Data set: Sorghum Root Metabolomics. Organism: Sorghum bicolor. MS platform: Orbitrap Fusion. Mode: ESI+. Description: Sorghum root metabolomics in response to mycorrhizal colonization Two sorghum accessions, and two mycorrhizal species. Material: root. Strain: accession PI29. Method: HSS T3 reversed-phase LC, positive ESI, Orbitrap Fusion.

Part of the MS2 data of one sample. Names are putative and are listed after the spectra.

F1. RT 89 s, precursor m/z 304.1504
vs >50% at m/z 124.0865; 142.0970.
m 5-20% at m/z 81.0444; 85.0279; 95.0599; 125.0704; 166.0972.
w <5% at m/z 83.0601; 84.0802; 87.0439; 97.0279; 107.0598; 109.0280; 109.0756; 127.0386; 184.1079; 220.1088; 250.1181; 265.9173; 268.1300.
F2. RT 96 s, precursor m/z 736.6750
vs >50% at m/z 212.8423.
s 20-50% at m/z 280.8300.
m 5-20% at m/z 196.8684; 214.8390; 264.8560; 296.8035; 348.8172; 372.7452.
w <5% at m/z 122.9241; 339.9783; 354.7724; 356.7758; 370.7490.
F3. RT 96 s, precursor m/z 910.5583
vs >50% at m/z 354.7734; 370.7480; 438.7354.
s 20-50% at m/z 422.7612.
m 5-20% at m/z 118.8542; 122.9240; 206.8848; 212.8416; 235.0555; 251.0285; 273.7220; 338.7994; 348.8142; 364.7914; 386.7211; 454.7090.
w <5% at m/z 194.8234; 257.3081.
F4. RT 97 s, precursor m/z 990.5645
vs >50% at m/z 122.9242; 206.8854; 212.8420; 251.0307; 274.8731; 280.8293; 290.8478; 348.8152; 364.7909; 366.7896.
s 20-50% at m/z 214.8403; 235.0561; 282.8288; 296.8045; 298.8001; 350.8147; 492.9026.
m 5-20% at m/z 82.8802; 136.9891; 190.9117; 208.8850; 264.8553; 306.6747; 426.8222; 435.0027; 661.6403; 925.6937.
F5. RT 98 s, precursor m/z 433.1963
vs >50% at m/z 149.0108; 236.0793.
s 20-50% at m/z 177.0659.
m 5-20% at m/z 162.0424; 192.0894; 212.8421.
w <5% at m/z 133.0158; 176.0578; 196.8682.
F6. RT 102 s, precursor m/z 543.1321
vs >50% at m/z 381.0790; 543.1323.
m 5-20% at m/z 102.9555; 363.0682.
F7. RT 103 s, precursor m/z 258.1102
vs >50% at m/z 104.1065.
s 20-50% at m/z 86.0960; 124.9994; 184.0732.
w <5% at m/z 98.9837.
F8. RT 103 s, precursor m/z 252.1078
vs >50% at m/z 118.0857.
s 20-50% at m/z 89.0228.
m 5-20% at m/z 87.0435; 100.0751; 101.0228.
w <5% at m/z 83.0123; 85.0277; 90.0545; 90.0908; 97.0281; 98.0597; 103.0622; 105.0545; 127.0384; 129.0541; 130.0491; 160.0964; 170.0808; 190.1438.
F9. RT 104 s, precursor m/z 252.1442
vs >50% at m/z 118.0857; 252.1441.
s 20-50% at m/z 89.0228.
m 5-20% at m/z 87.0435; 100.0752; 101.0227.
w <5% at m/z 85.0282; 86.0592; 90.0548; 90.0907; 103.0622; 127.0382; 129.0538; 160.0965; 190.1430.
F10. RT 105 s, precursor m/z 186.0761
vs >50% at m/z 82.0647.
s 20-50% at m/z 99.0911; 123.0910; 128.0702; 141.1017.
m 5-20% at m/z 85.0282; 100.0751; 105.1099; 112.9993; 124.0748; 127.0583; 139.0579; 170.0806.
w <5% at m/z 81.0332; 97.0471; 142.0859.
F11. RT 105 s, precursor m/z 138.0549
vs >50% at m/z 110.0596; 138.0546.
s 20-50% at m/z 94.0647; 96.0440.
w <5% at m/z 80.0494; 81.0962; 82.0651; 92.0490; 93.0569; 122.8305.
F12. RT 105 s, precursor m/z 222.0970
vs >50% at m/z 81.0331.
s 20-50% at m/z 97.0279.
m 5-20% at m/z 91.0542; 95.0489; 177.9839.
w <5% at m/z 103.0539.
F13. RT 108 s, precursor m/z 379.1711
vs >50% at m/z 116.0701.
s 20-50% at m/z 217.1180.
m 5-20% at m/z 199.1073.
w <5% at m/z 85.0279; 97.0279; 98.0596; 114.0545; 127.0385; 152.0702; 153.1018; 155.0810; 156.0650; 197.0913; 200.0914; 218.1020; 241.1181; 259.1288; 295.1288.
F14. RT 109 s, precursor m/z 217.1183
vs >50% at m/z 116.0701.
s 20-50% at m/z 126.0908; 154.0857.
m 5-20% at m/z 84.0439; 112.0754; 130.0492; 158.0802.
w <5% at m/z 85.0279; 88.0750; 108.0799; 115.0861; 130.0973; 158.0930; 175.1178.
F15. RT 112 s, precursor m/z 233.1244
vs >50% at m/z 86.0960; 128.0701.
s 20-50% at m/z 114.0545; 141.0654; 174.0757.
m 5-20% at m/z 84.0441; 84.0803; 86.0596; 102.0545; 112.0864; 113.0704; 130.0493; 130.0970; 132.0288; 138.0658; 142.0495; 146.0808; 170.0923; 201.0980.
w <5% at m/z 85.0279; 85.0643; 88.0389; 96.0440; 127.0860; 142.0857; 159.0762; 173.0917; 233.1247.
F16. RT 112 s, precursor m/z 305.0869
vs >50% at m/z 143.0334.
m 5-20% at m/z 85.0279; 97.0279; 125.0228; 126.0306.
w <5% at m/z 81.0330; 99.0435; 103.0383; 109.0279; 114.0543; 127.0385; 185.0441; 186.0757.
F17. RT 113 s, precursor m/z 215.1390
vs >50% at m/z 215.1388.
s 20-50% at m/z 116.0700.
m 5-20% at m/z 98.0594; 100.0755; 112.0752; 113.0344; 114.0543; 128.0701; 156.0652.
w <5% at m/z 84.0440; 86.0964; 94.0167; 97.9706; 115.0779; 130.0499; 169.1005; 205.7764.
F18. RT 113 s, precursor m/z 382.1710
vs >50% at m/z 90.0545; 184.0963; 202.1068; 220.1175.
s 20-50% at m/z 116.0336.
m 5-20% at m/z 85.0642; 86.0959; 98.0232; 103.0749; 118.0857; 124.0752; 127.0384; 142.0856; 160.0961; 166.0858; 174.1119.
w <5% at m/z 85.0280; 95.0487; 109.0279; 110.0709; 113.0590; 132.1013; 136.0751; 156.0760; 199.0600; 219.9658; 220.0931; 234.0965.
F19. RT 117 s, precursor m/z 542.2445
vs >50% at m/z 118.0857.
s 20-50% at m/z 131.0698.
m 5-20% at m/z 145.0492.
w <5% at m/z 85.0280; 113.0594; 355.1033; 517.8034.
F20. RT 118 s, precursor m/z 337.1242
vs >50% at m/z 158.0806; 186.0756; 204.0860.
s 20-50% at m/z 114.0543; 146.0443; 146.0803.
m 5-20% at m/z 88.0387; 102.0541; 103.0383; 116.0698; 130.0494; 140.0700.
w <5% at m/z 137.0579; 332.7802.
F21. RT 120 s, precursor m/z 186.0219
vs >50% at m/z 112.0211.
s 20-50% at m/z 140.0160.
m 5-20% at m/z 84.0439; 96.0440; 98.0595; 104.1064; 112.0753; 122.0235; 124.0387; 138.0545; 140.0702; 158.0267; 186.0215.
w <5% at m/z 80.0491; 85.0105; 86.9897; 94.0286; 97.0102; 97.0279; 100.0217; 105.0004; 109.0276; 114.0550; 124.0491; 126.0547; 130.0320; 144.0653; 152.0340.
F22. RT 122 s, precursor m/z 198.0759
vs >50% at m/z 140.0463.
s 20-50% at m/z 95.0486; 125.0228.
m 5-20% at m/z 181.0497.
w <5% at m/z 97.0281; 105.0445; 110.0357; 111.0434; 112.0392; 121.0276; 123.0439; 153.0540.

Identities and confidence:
F1 (304.1504): Likely formula C12H21N3O6 ([M+H]+, ion C12H22N3O6+).
Ranked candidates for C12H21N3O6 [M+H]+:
NC(COC1OC(CO)C(O)C(O)C1O)Cc1c[nH]cn1 (in silico) (0.16)
other (0.84)
Annotated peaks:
81.0444 = C4H5N2+
85.0279 = C4H5O2+
95.0599 = C5H7N2+
124.0865 = C6H10N3+
125.0704 = C6H9N2O+
142.0970 = C6H12N3O+
166.0972 = C8H12N3O+
184.1079 = C8H14N3O2+
F2 (736.6750): No confident match or formula.
F3 (910.5583): Not annotated.
F4 (990.5645): Unknown.
F5 (433.1963): Unknown.
F6 (543.1321): Composition C21H28NaO15+; not identified further. Confidence 0.94.
Annotated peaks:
363.0682 = C15H16NaO9+
381.0790 = C15H18NaO10+
543.1323 = precursor
F7 (258.1102): [M]+ of Glycero-3-phosphocholine (C8H21NO6P); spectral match. C[N+](C)(C)CCOP(=O)(O)OCC(O)CO.
Annotated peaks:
86.0960 = C5H12N+
98.9837 = H4O4P+
104.1065 = C5H14NO+
124.9994 = C2H6O4P+
184.0732 = C5H15NO4P+
F8 (252.1078): Composition C9H18NO7+; not identified further.
Annotated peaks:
87.0435 = C4H7O2+
89.0228 = C3H5O3+
100.0751 = C5H10NO+
101.0228 = C4H5O3+
118.0857 = C5H12NO2+
F9 (252.1442): Ion formula probably C10H22NO6+.
Annotated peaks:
87.0435 = C4H7O2+
89.0228 = C3H5O3+
100.0752 = C5H10NO+
101.0227 = C4H5O3+
118.0857 = C5H12NO2+
190.1430 = C9H20NO3+
252.1441 = precursor
F10 (186.0761): Composition C8H12NO4+; not identified further.
Annotated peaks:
82.0647 = C5H8N+
85.0282 = C4H5O2+
100.0751 = C5H10NO+
124.0748 = C7H10NO+
128.0702 = C6H10NO2+
F11 (138.0549): Composition C7H8NO2+; not identified further.
Annotated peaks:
82.0651 = C5H8N+
92.0490 = C6H6N+
94.0647 = C6H8N+
96.0440 = C5H6NO+
110.0596 = C6H8NO+
138.0546 = precursor
F12 (222.0970): Composition C8H16NO6+; not identified further. Confidence 0.99.
Annotated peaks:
81.0331 = C5H5O+
91.0542 = C7H7+
95.0489 = C6H7O+
97.0279 = C5H5O2+
F13 (379.1711): Likely formula C15H26N2O9 ([M+H]+, ion C15H27N2O9+).
Annotated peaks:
116.0701 = C5H10NO2+
199.1073 = C9H15N2O3+
217.1180 = C9H17N2O4+
F14 (217.1183): Composition C9H17N2O4+; not identified further. Likely class: Carboxylic acids and derivatives. Confidence 1.00.
Annotated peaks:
84.0439 = C4H6NO+
112.0754 = C6H10NO+
116.0701 = C5H10NO2+
126.0908 = C7H12NO+
130.0492 = C5H8NO3+
154.0857 = C8H12NO2+
158.0802 = C7H12NO3+
F15 (233.1244): Likely formula C8H16N4O4 ([M+H]+, ion C8H17N4O4+). Likely class: Carboxylic acids and derivatives. Confidence 0.87.
Annotated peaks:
84.0441 = C4H6NO+
84.0803 = C5H10N+
85.0279 = C4H5O2+
85.0643 = C5H9O+
86.0596 = C4H8NO+
86.0960 = C5H12N+
88.0389 = C3H6NO2+
102.0545 = C4H8NO2+
112.0864 = C5H10N3+
113.0704 = C5H9N2O+
114.0545 = C5H8NO2+
128.0701 = C6H10NO2+
130.0493 = C5H8NO3+
130.0970 = C5H12N3O+
132.0288 = C4H6NO4+
138.0658 = C6H8N3O+
141.0654 = C6H9N2O2+
142.0495 = C6H8NO3+
146.0808 = C6H12NO3+
170.0923 = C7H12N3O2+
173.0917 = C7H13N2O3+
174.0757 = C7H12NO4+
201.0980 = C7H13N4O3+
233.1247 = precursor
F16 (305.0869): Likely formula C12H16O9 ([M+H]+, ion C12H17O9+).
Ranked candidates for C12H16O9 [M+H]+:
O=c1cc(COC2OC(CO)C(O)C(O)C2O)occ1O (0.45)
O=c1cc(CO)occ1OC1OC(CO)C(O)C(O)C1O (0.04)
other (0.51)
Annotated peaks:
85.0279 = C4H5O2+
97.0279 = C5H5O2+
125.0228 = C6H5O3+
126.0306 = C6H6O3+•
143.0334 = C6H7O4+
F17 (215.1390): Composition C10H19N2O3+; not identified further. Likely class: Carboxylic acids and derivatives.
Ranked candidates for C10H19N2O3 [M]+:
C[N+](C)(C)CC(=O)N1CCCC1C(=O)O (in silico) (0.21)
other (0.79)
Annotated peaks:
84.0440 = C4H6NO+
86.0964 = C5H12N+
98.0594 = C5H8NO+
100.0755 = C5H10NO+
112.0752 = C6H10NO+
113.0344 = C4H5N2O2+
114.0543 = C5H8NO2+
116.0700 = C5H10NO2+
128.0701 = C6H10NO2+
130.0499 = C5H8NO3+
156.0652 = C7H10NO3+
215.1388 = precursor
F18 (382.1710): Composition C15H28NO10+; not identified further. Confidence 1.00.
Annotated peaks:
85.0280 = C4H5O2+
85.0642 = C5H9O+
86.0959 = C5H12N+
90.0545 = C3H8NO2+
98.0232 = C4H4NO2+
103.0749 = C5H11O2+
109.0279 = C6H5O2+
116.0336 = C4H6NO3+
118.0857 = C5H12NO2+
124.0752 = C7H10NO+
127.0384 = C6H7O3+
132.1013 = C6H14NO2+
136.0751 = C8H10NO+
142.0856 = C7H12NO2+
160.0961 = C7H14NO3+
166.0858 = C9H12NO2+
174.1119 = C8H16NO3+
184.0963 = C9H14NO3+
199.0600 = C9H11O5+
202.1068 = C9H16NO4+
220.1175 = C9H18NO5+
F19 (542.2445): Ion formula probably C22H40NO14+.
Annotated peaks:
113.0594 = C6H9O2+
118.0857 = C5H12NO2+
131.0698 = C6H11O3+
145.0492 = C6H9O4+
F20 (337.1242): Likely formula C12H20N2O9 ([M+H]+, ion C12H21N2O9+).
Ranked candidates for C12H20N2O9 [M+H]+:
O=C(O)CN(CCC(NCCC(O)C(=O)O)C(=O)O)CC(=O)O (in silico) (0.07)
O=C(O)CN(CC(=O)O)CC(CCO)N(CC(=O)O)CC(=O)O (0.04)
O=C(O)CN(CCC(O)CN(CC(=O)O)CC(=O)O)CC(=O)O (in silico) (0.03)
O=C(O)CC(NCCC(NCCC(O)C(=O)O)C(=O)O)C(=O)O (in silico) (0.03)
other (0.83)
Annotated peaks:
88.0387 = C3H6NO2+
102.0541 = C4H8NO2+
103.0383 = C4H7O3+
114.0543 = C5H8NO2+
116.0698 = C5H10NO2+
130.0494 = C5H8NO3+
140.0700 = C7H10NO2+
146.0443 = C5H8NO4+
146.0803 = C6H12NO3+
158.0806 = C7H12NO3+
186.0756 = C8H12NO4+
204.0860 = C8H14NO5+
F21 (186.0219): Composition C7H8NO3S+; not identified further.
Ranked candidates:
O=C(O)CCC(=O)NC(CS)C(=O)O as [M+H-2H2O]+ (in silico) (0.16)
2-(2,5-dioxopyrrolidin-1-yl)-3-sulfanylpropanoic acid, O=C(O)C(CS)N1C(=O)CCC1=O as [M+H-H2O]+ (0.04)
other (0.80)
Annotated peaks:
80.0491 = C5H6N+
84.0439 = C4H6NO+
85.0105 = C4H5S+
96.0440 = C5H6NO+
98.0595 = C5H8NO+
112.0211 = C5H6NS+
122.0235 = C6H4NO2+
124.0387 = C6H6NO2+
126.0547 = C6H8NO2+
138.0545 = C7H8NO2+
140.0160 = C6H6NOS+
158.0267 = C6H8NO2S+
186.0215 = precursor
F22 (198.0759): Composition C9H12NO4+; not identified further.
Annotated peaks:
95.0486 = C6H7O+
123.0439 = C7H7O2+
125.0228 = C6H5O3+
140.0463 = C7H8O3+•
181.0497 = C9H9O4+
